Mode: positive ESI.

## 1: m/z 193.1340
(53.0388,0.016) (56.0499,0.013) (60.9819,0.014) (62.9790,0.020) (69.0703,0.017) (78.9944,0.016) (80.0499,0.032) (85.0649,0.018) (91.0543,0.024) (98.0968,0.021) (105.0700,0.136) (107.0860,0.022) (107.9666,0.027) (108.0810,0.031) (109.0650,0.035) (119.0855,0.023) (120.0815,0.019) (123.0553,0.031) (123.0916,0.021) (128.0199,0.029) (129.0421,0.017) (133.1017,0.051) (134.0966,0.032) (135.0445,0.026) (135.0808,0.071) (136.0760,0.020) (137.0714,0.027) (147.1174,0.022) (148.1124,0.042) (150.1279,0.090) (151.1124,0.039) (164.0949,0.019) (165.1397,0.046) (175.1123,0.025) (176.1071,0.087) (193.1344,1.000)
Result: Ion formula C11H17N2O+; adduct and structure open. Estimated probability 0.97. RT = 3.4 min.
Peaks:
  53.0388 C4H5+
  56.0499 C3H6N+
  69.0703 C5H9+
  80.0499 C5H6N+
  85.0649 C5H9O+
  91.0543 C7H7+
  98.0968 C6H12N+ (loss of C5H5NO)
  105.0700 C8H9+ (loss of C3H8N2O)
  107.0860 C8H11+ (loss of C3H6N2O)
  108.0810 C7H10N+ (loss of C4H7NO)
  109.0650 C7H9O+ (loss of C4H8N2)
  119.0855 C9H11+ (loss of C2H6N2O)
  120.0815 C8H10N+ (loss of C3H7NO)
  123.0553 C6H7N2O+ (loss of C5H10)
  123.0916 C7H11N2+ (loss of C4H6O)
  133.1017 C10H13+ (loss of CH4N2O)
  134.0966 C9H12N+ (loss of C2H5NO)
  135.0808 C9H11O+ (loss of C2H6N2)
  136.0760 C8H10NO+ (loss of C3H7N)
  137.0714 C7H9N2O+ (loss of C4H8)
  148.1124 C10H14N+ (loss of CH3NO)
  150.1279 C10H16N+ (loss of HNCO)
  151.1124 C10H15O+ (loss of CH2N2)
  164.0949 C9H12N2O+•
  165.1397 C10H17N2+ (loss of CO)
  176.1071 C11H14NO+ (loss of NH3)
  193.1344 C11H17N2O+ (precursor)

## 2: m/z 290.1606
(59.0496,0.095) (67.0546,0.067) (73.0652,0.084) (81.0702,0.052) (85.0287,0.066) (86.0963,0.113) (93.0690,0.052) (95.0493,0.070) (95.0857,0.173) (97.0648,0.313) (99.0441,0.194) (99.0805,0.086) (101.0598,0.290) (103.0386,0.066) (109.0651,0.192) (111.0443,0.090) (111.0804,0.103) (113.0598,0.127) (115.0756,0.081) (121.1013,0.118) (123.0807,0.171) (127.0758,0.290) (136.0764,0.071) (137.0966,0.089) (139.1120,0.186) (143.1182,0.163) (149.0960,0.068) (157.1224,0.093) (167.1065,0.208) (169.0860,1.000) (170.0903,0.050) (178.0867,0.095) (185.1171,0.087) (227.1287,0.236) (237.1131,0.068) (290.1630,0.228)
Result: C13H24NO6+; most likely C13H20O6 as [M+NH4]+. No structure assigned. Estimated probability 0.91. RT = 3.4 min.
Peaks:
  59.0496 C3H7O+
  67.0546 C5H7+
  73.0652 C4H9O+
  81.0702 C6H9+
  85.0287 C4H5O2+
  95.0493 C6H7O+
  95.0857 C7H11+
  97.0648 C6H9O+
  99.0441 C5H7O2+
  99.0805 C6H11O+
  101.0598 C5H9O2+
  103.0386 C4H7O3+
  109.0651 C7H9O+
  111.0443 C6H7O2+
  111.0804 C7H11O+
  113.0598 C6H9O2+
  115.0756 C6H11O2+
  121.1013 C9H13+
  123.0807 C8H11O+
  127.0758 C7H11O2+
  137.0966 C9H13O+
  139.1120 C9H15O+
  149.0960 C10H13O+
  157.1224 C9H17O2+
  167.1065 C10H15O2+
  169.0860 C9H13O3+
  178.0867 C10H12NO2+
  185.1171 C10H17O3+
  227.1287 C12H19O4+ (loss of CH5NO2)
  237.1131 C13H17O4+ (loss of 2 H2O + NH3)
  290.1630 C13H24NO6+ (precursor)

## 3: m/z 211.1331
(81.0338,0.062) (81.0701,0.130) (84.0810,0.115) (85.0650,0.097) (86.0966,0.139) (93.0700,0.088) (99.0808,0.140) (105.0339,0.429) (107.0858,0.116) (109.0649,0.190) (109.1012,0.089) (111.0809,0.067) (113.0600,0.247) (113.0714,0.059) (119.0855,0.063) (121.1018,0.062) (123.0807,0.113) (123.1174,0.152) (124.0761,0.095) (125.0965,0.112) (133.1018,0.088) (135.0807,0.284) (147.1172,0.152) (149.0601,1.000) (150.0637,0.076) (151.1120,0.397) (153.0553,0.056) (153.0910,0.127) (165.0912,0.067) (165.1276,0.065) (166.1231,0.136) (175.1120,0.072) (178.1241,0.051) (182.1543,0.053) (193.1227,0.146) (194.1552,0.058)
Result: Level 4: C12H19O3+. RT = 3.5 min.
Peaks:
  81.0338 C5H5O+
  81.0701 C6H9+
  85.0650 C5H9O+
  93.0700 C7H9+
  99.0808 C6H11O+
  105.0339 C7H5O+
  107.0858 C8H11+
  109.0649 C7H9O+
  109.1012 C8H13+
  111.0809 C7H11O+
  113.0600 C6H9O2+ (loss of C6H10O)
  119.0855 C9H11+ (loss of C3H8O3)
  121.1018 C9H13+ (loss of C3H6O3)
  123.0807 C8H11O+ (loss of C4H8O2)
  123.1174 C9H15+ (loss of C3H4O3)
  125.0965 C8H13O+ (loss of C4H6O2)
  133.1018 C10H13+ (loss of C2H6O3)
  135.0807 C9H11O+ (loss of C3H8O2)
  147.1172 C11H15+ (loss of CH2O2 + H2O)
  149.0601 C9H9O2+ (loss of C3H10O)
  151.1120 C10H15O+ (loss of C2H4O2)
  153.0553 C8H9O3+ (loss of C4H10)
  153.0910 C9H13O2+ (loss of C3H6O)
  165.0912 C10H13O2+ (loss of C2H6O)
  165.1276 C11H17O+ (loss of CH2O2)
  175.1120 C12H15O+ (loss of 2 H2O)
  193.1227 C12H17O2+ (loss of H2O)

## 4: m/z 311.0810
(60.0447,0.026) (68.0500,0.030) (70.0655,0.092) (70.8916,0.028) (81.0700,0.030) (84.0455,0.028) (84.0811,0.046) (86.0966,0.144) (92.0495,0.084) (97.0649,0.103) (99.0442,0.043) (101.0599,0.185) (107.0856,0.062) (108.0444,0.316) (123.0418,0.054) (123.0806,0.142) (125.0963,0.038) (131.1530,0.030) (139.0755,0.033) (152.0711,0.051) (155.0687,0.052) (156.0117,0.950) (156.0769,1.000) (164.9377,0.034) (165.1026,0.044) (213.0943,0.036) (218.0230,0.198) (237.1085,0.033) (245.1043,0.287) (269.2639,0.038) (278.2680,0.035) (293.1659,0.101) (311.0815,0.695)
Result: Level 3: C12H14N4O4S | [M+H]+ | Sulfadimethoxine or isomer | COc1cc(NS(=O)(=O)c2ccc(N)cc2)nc(OC)n1 The isomer Sulfadoxine (COc1ncnc(NS(=O)(=O)c2ccc(N)cc2)c1OC) fits about as well. Class: Benzenoids > Benzene and substituted derivatives. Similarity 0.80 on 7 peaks. RT = 3.5 min.
Peaks:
  92.0495 C6H6N+
  108.0444 C6H6NO+
  156.0117 C6H6NO2S+
  156.0769 C6H10N3O2+
  218.0230 C6H8N3O4S+ (loss of C6H7N)
  245.1043 C12H13N4O2+ (loss of H2O2S)
  311.0815 C12H15N4O4S+ (precursor)

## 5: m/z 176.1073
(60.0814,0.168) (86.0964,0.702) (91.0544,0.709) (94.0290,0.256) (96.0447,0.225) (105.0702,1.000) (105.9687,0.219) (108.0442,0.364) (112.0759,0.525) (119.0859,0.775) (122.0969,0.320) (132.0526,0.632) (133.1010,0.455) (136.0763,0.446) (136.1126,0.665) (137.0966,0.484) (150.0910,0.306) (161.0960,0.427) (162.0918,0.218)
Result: Ion formula C11H14NO+; adduct and structure open. Estimated probability 0.94. RT = 3.5 min.
Peaks:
  60.0814 C3H10N+
  91.0544 C7H7+ (loss of C4H7NO)
  94.0290 C5H4NO+ (loss of C6H10)
  96.0447 C5H6NO+ (loss of C6H8)
  105.0702 C8H9+ (loss of C3H5NO)
  108.0442 C6H6NO+ (loss of C5H8)
  112.0759 C6H10NO+ (loss of C5H4)
  119.0859 C9H11+ (loss of C2H3NO)
  122.0969 C8H12N+ (loss of C3H2O)
  133.1010 C10H13+ (loss of HNCO)
  136.0763 C8H10NO+ (loss of C3H4)
  137.0966 C9H13O+ (loss of C2HN)
  150.0910 C9H12NO+ (loss of C2H2)
  162.0918 C10H12NO+ (loss of CH2)

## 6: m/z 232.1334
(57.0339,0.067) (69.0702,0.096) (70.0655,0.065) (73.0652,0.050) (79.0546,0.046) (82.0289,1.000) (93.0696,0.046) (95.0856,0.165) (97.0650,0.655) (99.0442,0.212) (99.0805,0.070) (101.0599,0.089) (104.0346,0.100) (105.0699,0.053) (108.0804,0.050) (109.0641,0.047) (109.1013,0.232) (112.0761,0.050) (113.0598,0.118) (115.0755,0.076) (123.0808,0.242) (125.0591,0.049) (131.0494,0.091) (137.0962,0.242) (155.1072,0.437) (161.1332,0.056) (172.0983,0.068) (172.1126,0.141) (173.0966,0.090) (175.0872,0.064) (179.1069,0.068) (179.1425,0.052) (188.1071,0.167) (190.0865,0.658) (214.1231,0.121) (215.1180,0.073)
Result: Ion formula C14H18NO2+; adduct and structure open. Estimated probability 0.91. RT = 3.5 min.
Peaks:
  57.0339 C3H5O+
  69.0702 C5H9+
  70.0655 C4H8N+
  73.0652 C4H9O+
  79.0546 C6H7+
  82.0289 C4H4NO+
  93.0696 C7H9+
  95.0856 C7H11+
  97.0650 C6H9O+
  99.0442 C5H7O2+
  99.0805 C6H11O+
  101.0599 C5H9O2+
  105.0699 C8H9+
  108.0804 C7H10N+
  109.0641 C7H9O+
  109.1013 C8H13+
  112.0761 C6H10NO+
  113.0598 C6H9O2+
  115.0755 C6H11O2+
  123.0808 C8H11O+
  125.0591 C7H9O2+
  131.0494 C9H7O+
  137.0962 C9H13O+ (loss of C5H5NO)
  155.1072 C9H15O2+ (loss of C5H3N)
  161.1332 C12H17+ (loss of C2HNO2)
  172.1126 C12H14N+ (loss of C2H4O2)
  173.0966 C12H13O+ (loss of C2H5NO)
  179.1069 C11H15O2+ (loss of C3H3N)
  188.1071 C12H14NO+ (loss of C2H4O)
  190.0865 C11H12NO2+ (loss of C3H6)
  214.1231 C14H16NO+ (loss of H2O)

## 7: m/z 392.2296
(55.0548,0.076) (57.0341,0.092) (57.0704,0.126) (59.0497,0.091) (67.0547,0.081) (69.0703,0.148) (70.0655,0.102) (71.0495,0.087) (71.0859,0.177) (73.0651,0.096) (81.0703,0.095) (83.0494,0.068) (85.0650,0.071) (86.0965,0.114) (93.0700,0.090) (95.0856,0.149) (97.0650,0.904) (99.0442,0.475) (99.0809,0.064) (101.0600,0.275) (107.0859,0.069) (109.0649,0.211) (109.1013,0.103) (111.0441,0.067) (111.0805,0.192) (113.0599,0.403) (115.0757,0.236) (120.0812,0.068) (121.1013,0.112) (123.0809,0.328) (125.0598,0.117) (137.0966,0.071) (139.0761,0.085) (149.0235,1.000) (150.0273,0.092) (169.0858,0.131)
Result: C18H34NO8+; most likely C18H30O8 as [M+NH4]+. No structure assigned. Estimated probability 0.97. RT = 3.5 min.
Peaks:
  55.0548 C4H7+
  57.0341 C3H5O+
  57.0704 C4H9+
  59.0497 C3H7O+
  67.0547 C5H7+
  69.0703 C5H9+
  71.0495 C4H7O+
  71.0859 C5H11+
  73.0651 C4H9O+
  81.0703 C6H9+
  83.0494 C5H7O+
  85.0650 C5H9O+
  93.0700 C7H9+
  95.0856 C7H11+
  97.0650 C6H9O+
  99.0442 C5H7O2+
  99.0809 C6H11O+
  101.0600 C5H9O2+
  107.0859 C8H11+
  109.0649 C7H9O+
  109.1013 C8H13+
  111.0441 C6H7O2+
  111.0805 C7H11O+
  113.0599 C6H9O2+
  115.0757 C6H11O2+
  121.1013 C9H13+
  123.0809 C8H11O+
  125.0598 C7H9O2+
  137.0966 C9H13O+
  139.0761 C8H11O2+
  149.0235 C8H5O3+
  169.0858 C9H13O3+

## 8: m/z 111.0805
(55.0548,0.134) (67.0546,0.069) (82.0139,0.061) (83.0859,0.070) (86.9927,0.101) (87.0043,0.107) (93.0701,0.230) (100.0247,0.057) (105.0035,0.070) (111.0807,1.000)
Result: Ion formula C7H11O+; adduct and structure open. Estimated probability 1.00. RT = 3.4 min.
Peaks:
  55.0548 C4H7+ (loss of C3H4O)
  67.0546 C5H7+ (loss of C2H4O)
  83.0859 C6H11+ (loss of CO)
  93.0701 C7H9+ (loss of H2O)
  111.0807 C7H11O+ (precursor)

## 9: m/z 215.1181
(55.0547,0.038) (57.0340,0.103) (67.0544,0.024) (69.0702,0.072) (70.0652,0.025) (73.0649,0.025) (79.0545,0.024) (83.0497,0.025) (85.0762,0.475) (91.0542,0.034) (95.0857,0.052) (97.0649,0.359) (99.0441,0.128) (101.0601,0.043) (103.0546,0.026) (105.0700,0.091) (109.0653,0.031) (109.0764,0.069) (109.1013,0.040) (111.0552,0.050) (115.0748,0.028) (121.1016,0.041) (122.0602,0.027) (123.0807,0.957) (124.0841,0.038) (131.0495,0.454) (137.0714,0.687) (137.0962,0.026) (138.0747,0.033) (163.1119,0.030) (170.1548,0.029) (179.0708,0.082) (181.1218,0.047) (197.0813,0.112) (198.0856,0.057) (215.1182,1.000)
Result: Ion formula C13H15N2O+; adduct and structure open. Estimated probability 0.97. RT = 3.4 min.
Peaks:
  57.0340 C3H5O+
  69.0702 C5H9+
  85.0762 C4H9N2+
  95.0857 C7H11+
  97.0649 C6H9O+
  105.0700 C8H9+
  109.0764 C6H9N2+
  111.0552 C5H7N2O+
  121.1016 C9H13+ (loss of C4H2N2O)
  123.0807 C8H11O+ (loss of C5H4N2)
  131.0495 C9H7O+ (loss of C4H8N2)
  137.0714 C7H9N2O+ (loss of C6H6)
  215.1182 C13H15N2O+ (precursor)

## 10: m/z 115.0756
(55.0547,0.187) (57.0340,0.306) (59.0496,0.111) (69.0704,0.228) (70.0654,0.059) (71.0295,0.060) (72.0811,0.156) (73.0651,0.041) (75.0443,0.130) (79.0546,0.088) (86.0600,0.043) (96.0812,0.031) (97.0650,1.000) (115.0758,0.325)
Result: Ion formula C6H11O2+; adduct and structure open. Estimated probability 1.00. RT = 3.5 min.
Peaks:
  55.0547 C4H7+ (loss of C2H4O2)
  57.0340 C3H5O+ (loss of C3H6O)
  59.0496 C3H7O+ (loss of C3H4O)
  69.0704 C5H9+ (loss of CH2O2)
  73.0651 C4H9O+ (loss of C2H2O)
  75.0443 C3H7O2+ (loss of C3H4)
  79.0546 C6H7+ (loss of 2 H2O)
  97.0650 C6H9O+ (loss of H2O)
  115.0758 C6H11O2+ (precursor)

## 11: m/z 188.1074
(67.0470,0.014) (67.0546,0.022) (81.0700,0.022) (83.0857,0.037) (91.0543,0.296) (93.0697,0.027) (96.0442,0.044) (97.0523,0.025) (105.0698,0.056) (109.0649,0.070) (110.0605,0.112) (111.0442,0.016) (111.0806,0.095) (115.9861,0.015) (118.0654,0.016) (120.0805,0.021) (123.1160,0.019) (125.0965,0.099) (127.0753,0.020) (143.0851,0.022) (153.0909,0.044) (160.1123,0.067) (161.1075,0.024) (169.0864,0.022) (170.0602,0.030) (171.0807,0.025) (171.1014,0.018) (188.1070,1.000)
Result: Ion formula C12H14NO+; adduct and structure open. Estimated probability 0.98. RT = 3.5 min.
Peaks:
  67.0546 C5H7+
  81.0700 C6H9+
  83.0857 C6H11+
  91.0543 C7H7+ (loss of C5H7NO)
  93.0697 C7H9+ (loss of C5H5NO)
  96.0442 C5H6NO+ (loss of C7H8)
  105.0698 C8H9+ (loss of C4H5NO)
  109.0649 C7H9O+ (loss of C5H5N)
  110.0605 C6H8NO+ (loss of C6H6)
  111.0806 C7H11O+ (loss of C5H3N)
  118.0654 C8H8N+ (loss of C4H6O)
  120.0805 C8H10N+ (loss of C4H4O)
  143.0851 C11H11+ (loss of CH3NO)
  160.1123 C11H14N+ (loss of CO)
  171.0807 C12H11O+ (loss of NH3)
  188.1070 C12H14NO+ (precursor)

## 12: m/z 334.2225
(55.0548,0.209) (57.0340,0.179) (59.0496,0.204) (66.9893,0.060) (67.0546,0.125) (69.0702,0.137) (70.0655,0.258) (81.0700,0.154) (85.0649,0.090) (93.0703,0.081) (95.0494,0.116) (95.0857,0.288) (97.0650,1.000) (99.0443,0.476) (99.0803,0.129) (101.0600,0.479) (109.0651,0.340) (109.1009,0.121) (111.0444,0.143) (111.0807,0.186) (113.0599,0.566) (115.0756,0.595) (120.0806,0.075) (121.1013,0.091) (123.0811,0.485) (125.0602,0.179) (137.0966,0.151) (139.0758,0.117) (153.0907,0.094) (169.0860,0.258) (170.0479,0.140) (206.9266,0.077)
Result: Ion formula C16H32NO6+; adduct and structure open. Estimated probability 0.98. RT = 3.5 min.
Peaks:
  55.0548 C4H7+
  57.0340 C3H5O+
  59.0496 C3H7O+
  67.0546 C5H7+
  69.0702 C5H9+
  81.0700 C6H9+
  85.0649 C5H9O+
  93.0703 C7H9+
  95.0494 C6H7O+
  95.0857 C7H11+
  97.0650 C6H9O+
  99.0443 C5H7O2+
  99.0803 C6H11O+
  101.0600 C5H9O2+
  109.0651 C7H9O+
  109.1009 C8H13+
  111.0444 C6H7O2+
  111.0807 C7H11O+
  113.0599 C6H9O2+
  115.0756 C6H11O2+
  121.1013 C9H13+
  123.0811 C8H11O+
  125.0602 C7H9O2+
  137.0966 C9H13O+
  139.0758 C8H11O2+
  153.0907 C9H13O2+
  169.0860 C9H13O3+

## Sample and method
Species: Homo sapiens
Mass spectrometer: Q Exactive
Study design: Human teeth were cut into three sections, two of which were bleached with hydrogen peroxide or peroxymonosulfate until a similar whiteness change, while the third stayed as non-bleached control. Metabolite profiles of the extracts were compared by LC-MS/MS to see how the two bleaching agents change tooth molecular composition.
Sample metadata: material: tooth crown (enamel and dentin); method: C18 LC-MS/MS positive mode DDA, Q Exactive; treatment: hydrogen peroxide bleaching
Data set: phase 3 300 human teeth samples
